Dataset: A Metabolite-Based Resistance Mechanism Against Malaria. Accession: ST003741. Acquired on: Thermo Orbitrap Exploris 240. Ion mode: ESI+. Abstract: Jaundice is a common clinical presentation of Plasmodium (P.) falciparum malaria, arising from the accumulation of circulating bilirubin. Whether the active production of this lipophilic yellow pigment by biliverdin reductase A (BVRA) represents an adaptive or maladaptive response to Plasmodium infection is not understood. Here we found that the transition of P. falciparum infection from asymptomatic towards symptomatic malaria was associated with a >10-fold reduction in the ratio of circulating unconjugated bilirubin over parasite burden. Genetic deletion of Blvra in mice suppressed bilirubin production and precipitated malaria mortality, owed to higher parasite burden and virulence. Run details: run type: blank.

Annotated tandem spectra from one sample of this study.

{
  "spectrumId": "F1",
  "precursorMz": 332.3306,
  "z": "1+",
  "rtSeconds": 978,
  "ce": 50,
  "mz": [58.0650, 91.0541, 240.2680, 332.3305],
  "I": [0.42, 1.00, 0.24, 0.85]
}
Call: Benzyl-dimethyl-tetradecylammonium, CCCCCCCCCCCCCC[N+](C)(C)Cc1ccccc1 or a close isomer (C23H42N, [M]+). Class: Benzene and substituted derivatives.
Fragment ions: 58.0650: C3H8N+; 91.0541: C7H7+; 240.2680: C16H34N+ loss of C7H8; 332.3305: C23H42N+ (precursor)
Candidates for C23H42N [M]+, with the chance of each: Benzyl-dimethyl-tetradecylammonium, CCCCCCCCCCCCCC[N+](C)(C)Cc1ccccc1 (0.97); not listed (0.03)

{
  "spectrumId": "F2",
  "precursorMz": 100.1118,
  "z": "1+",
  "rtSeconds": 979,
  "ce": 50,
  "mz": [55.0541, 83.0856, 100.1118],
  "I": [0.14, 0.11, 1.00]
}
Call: The ion is C6H14N+.
Fragment ions: 55.0541: C4H7+ loss of C2H7N; 83.0856: C6H11+ loss of NH3; 100.1118: C6H14N+ (precursor)

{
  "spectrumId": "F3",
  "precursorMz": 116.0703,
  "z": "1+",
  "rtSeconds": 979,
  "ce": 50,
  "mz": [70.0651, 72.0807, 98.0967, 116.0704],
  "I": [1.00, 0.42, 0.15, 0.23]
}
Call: [M+H]+ of C5H9NO2: Proline, O=C(O)C1CCCN1. Class: Carboxylic acids and derivatives.
Fragment ions: 70.0651: C4H8N+ pyrrolinium (proline/pyrrolidine immonium); 72.0807: C4H10N+ loss of CO2; 116.0704: C5H10NO2+ (precursor)
Candidates for C5H9NO2 [M+H]+, with the chance of each: Proline, O=C(O)C1CCCN1 (0.95); not listed (0.05)

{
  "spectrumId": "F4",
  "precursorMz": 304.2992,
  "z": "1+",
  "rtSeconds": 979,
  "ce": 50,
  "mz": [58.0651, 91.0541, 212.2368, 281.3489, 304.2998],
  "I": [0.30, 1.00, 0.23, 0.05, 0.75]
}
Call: Benzododecinium, CCCCCCCCCCCC[N+](C)(C)Cc1ccccc1 or a close isomer (C21H38N, [M]+). Class: Benzene and substituted derivatives.
Fragment ions: 58.0651: C3H8N+; 91.0541: C7H7+; 212.2368: C14H30N+ loss of C7H8; 304.2998: C21H38N+ (precursor)
Candidates for C21H38N [M]+, with the chance of each: Benzododecinium, CCCCCCCCCCCC[N+](C)(C)Cc1ccccc1 (0.97); not listed (0.03)

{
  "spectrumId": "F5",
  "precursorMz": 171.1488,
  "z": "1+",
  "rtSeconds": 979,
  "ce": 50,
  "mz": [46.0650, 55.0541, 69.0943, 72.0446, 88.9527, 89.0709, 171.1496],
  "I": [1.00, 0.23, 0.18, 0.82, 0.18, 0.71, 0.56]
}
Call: [M+H]+ of C9H18N2O: 3-Cyclohexyl-1,1-dimethylurea, CN(C)C(=O)NC1CCCCC1.
Fragment ions: 46.0650: C2H8N+; 55.0541: C4H7+; 72.0446: C3H6NO+ loss of C6H13N; 89.0709: C3H9N2O+ loss of C6H10; 171.1496: C9H19N2O+ (precursor)
Candidates for C9H18N2O [M+H]+, with the chance of each: 3-Cyclohexyl-1,1-dimethylurea, CN(C)C(=O)NC1CCCCC1 (0.90); not listed (0.10)

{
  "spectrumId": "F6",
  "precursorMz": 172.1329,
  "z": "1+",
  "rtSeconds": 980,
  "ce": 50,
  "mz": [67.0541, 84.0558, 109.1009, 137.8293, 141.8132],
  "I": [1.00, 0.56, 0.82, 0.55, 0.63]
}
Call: The ion is C9H18NO2+.
Fragment ions: 67.0541: C5H7+; 109.1009: C8H13+ loss of CH5NO2

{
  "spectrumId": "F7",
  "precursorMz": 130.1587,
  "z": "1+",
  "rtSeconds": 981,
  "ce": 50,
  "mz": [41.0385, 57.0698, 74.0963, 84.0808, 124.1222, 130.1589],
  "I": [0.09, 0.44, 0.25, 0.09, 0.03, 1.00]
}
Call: The ion is C8H20N+. Class: Organonitrogen compounds.
Fragment ions: 41.0385: C3H5+ loss of C5H15N; 57.0698: C4H9+ loss of C4H11N; 74.0963: C4H12N+ loss of C4H8; 130.1589: C8H20N+ (precursor)

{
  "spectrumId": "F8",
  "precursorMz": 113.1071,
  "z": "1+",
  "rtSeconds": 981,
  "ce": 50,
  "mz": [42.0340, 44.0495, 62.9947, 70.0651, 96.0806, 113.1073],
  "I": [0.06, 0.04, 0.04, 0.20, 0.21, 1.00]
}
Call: The ion is C6H13N2+.
Fragment ions: 42.0340: C2H4N+ loss of C4H9N; 44.0495: C2H6N+ loss of C4H7N; 70.0651: C4H8N+ loss of C2H5N; 96.0806: C6H10N+ loss of NH3; 113.1073: C6H13N2+ (precursor)
Candidates for C6H12N2 [M+H]+, with the chance of each: 2,4,5-trimethyl-2,3-dihydro-1H-imidazole, CC1=C(C)NC(C)N1 (0.03); 5,6-dimethyl-1,2,3,6-tetrahydropyrazine, CC1=NCCNC1C (0.03); 1,2,3,6,7,8-hexahydro-1,4-diazocine, C1=NCCNCCC1 (0.03); 1-[(2R)-pyrrolidin-2-yl]ethanimine, CC(=N)C1CCCN1 (0.03); not listed (0.88)

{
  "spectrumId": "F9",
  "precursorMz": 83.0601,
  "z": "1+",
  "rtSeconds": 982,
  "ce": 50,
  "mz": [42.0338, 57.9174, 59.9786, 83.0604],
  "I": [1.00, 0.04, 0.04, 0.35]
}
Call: The ion is C4H7N2+.
Fragment ions: 42.0338: C2H4N+ loss of C2H3N; 83.0604: C4H7N2+ (precursor)

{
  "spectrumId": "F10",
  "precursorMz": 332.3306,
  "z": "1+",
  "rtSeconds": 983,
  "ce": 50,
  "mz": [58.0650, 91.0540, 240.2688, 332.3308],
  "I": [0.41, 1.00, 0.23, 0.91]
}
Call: The ion is C23H42N+. Class: Benzene and substituted derivatives.
Fragment ions: 58.0650: C3H8N+; 91.0540: C7H7+; 240.2688: C16H34N+ loss of C7H8; 332.3308: C23H42N+ (precursor)

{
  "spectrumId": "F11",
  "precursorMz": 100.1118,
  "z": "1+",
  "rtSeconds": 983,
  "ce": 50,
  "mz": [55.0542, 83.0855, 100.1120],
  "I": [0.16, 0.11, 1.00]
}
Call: The ion is C6H14N+.
Fragment ions: 55.0542: C4H7+ loss of C2H7N; 83.0855: C6H11+ loss of NH3; 100.1120: C6H14N+ (precursor)

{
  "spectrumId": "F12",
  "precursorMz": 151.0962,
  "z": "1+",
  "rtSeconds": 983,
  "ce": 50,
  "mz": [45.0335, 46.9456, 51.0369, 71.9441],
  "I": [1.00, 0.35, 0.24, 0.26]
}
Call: The ion is C6H15O4+.
Fragment ions: 45.0335: C2H5O+
Candidates for C6H14O4 [M+H]+, with the chance of each: Triethylene glycol, OCCOCCOCCO (0.25); 2,4-dimethoxybutane-1,3-diol, COCC(O)C(CO)OC (0.04); not listed (0.71)

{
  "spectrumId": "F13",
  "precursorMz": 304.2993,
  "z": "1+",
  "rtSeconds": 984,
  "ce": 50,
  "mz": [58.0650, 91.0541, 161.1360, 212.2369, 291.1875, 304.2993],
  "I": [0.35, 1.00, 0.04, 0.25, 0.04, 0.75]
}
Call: The ion is C21H38N+. Class: Benzene and substituted derivatives.
Fragment ions: 58.0650: C3H8N+; 91.0541: C7H7+; 212.2369: C14H30N+ loss of C7H8; 304.2993: C21H38N+ (precursor)

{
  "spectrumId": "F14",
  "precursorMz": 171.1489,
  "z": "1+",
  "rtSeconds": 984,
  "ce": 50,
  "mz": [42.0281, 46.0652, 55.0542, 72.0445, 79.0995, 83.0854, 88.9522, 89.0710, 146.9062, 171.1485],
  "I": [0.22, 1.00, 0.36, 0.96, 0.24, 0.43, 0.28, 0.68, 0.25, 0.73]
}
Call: [M+H]+ of C9H18N2O: 3-Cyclohexyl-1,1-dimethylurea, CN(C)C(=O)NC1CCCCC1. Class: Organic carbonic acids and derivatives.
Fragment ions: 46.0652: C2H8N+; 55.0542: C4H7+; 72.0445: C3H6NO+ loss of C6H13N; 83.0854: C6H11+ (*C1CCCCC1); 89.0710: C3H9N2O+ loss of C6H10; 171.1485: C9H19N2O+ (precursor)
Candidates for C9H18N2O [M+H]+, with the chance of each: 3-Cyclohexyl-1,1-dimethylurea, CN(C)C(=O)NC1CCCCC1 (0.90); not listed (0.10)

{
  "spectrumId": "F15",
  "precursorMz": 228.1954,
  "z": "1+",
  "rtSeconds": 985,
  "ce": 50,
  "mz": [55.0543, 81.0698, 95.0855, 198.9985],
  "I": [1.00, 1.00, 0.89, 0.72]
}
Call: The ion is C13H26NO2+.
Fragment ions: 55.0543: C4H7+; 81.0698: C6H9+; 95.0855: C7H11+

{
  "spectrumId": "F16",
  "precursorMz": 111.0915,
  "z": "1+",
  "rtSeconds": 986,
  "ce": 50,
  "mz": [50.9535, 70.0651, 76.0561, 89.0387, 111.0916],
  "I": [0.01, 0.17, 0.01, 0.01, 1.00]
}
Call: The ion is C6H11N2+.
Fragment ions: 70.0651: C4H8N+ loss of C2H3N; 111.0916: C6H11N2+ (precursor)

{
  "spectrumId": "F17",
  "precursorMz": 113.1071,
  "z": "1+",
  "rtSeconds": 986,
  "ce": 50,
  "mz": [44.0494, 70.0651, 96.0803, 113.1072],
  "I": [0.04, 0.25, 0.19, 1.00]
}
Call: The ion is C6H13N2+.
Fragment ions: 44.0494: C2H6N+ loss of C4H7N; 70.0651: C4H8N+ loss of C2H5N; 96.0803: C6H10N+ loss of NH3; 113.1072: C6H13N2+ (precursor)
Candidates for C6H12N2 [M+H]+, with the chance of each: 2,4,5-trimethyl-2,3-dihydro-1H-imidazole, CC1=C(C)NC(C)N1 (0.03); 5,6-dimethyl-1,2,3,6-tetrahydropyrazine, CC1=NCCNC1C (0.03); 1,2,3,6,7,8-hexahydro-1,4-diazocine, C1=NCCNCCC1 (0.03); 1-[(2R)-pyrrolidin-2-yl]ethanimine, CC(=N)C1CCCN1 (0.03); not listed (0.88)

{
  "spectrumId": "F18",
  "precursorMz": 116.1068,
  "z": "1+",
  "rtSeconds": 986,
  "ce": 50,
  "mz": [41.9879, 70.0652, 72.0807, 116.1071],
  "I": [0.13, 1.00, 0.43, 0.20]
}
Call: The ion is C6H14NO+.
Fragment ions: 70.0652: C4H8N+ loss of C2H6O; 72.0807: C4H10N+ loss of C2H4O; 116.1071: C6H14NO+ (precursor)

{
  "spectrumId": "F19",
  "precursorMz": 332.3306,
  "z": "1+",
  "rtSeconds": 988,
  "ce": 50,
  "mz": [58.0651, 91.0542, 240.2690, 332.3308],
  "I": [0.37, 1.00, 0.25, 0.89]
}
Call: Benzyl-dimethyl-tetradecylammonium, CCCCCCCCCCCCCC[N+](C)(C)Cc1ccccc1 or a close isomer (C23H42N, [M]+). Class: Benzene and substituted derivatives.
Fragment ions: 58.0651: C3H8N+; 91.0542: C7H7+; 240.2690: C16H34N+ loss of C7H8; 332.3308: C23H42N+ (precursor)
Candidates for C23H42N [M]+, with the chance of each: Benzyl-dimethyl-tetradecylammonium, CCCCCCCCCCCCCC[N+](C)(C)Cc1ccccc1 (0.97); not listed (0.03)

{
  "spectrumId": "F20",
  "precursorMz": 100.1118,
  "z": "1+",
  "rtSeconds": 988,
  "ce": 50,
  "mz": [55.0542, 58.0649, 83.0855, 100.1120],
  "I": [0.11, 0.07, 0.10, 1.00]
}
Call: The ion is C6H14N+.
Fragment ions: 55.0542: C4H7+ loss of C2H7N; 58.0649: C3H8N+ loss of C3H6; 83.0855: C6H11+ loss of NH3; 100.1120: C6H14N+ (precursor)
